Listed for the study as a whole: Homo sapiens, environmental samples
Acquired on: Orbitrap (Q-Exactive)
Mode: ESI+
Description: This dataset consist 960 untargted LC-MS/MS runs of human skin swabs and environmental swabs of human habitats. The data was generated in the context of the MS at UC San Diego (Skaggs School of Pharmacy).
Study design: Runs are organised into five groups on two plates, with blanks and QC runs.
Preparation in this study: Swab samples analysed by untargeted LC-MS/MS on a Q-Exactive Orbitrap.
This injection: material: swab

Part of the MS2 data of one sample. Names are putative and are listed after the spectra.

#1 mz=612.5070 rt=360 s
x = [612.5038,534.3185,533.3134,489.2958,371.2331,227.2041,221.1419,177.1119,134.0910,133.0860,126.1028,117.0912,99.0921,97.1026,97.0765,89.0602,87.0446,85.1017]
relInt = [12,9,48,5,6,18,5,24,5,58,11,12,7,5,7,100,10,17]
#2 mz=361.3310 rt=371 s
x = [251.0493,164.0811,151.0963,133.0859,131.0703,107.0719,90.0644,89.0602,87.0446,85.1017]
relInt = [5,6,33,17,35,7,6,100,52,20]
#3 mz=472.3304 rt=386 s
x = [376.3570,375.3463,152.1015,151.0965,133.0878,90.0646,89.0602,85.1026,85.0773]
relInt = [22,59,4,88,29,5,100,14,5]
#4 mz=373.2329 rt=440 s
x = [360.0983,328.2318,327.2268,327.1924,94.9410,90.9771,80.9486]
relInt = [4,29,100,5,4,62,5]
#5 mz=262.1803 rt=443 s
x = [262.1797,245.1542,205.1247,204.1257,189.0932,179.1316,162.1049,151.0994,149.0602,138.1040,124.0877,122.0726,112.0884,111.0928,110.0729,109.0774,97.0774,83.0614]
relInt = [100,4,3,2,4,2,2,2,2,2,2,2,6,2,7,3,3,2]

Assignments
1 (612.5070): Likely formula C32H66O9 ([M+NH4]+, ion C32H70NO9+). Likely class: Organooxygen compounds.
Chance of each structure for C32H66O9 [M+NH4]+: CCCCCCCCCCCCCCCCOCCOCCOCCOCCOCCOCCOCCOCCO (0.43); none of these (0.57)
Assigned peaks: 85.1017 C6H13+; 87.0446 C4H7O2+; 117.0912 C6H13O2+; 612.5038 C32H70NO9+ (precursor)
2 (361.3310): Ion formula C21H45O4+; adduct and structure open. Likely class: Organooxygen compounds.
Assigned peaks: 85.1017 C6H13+; 87.0446 C4H7O2+; 131.0703 C6H11O3+; 151.0963 C6H15O4+
3 (472.3304): Ion formula C22H50NO7S+; adduct and structure open. Likely class: Organic sulfuric acids and derivatives.
Assigned peaks: 89.0602 C4H9O2+; 151.0965 C6H15O4+; 375.3463 C22H47O4+
4 (373.2329): Not annotated.
5 (262.1803): Ion formula C16H24NO2+; adduct and structure open.
Assigned peaks: 122.0726 C8H10O+•; 149.0602 C9H9O2+; 151.0994 C9H13NO+•; 162.1049 C11H14O+•; 245.1542 C16H21O2+; 262.1797 C16H24NO2+ (precursor)
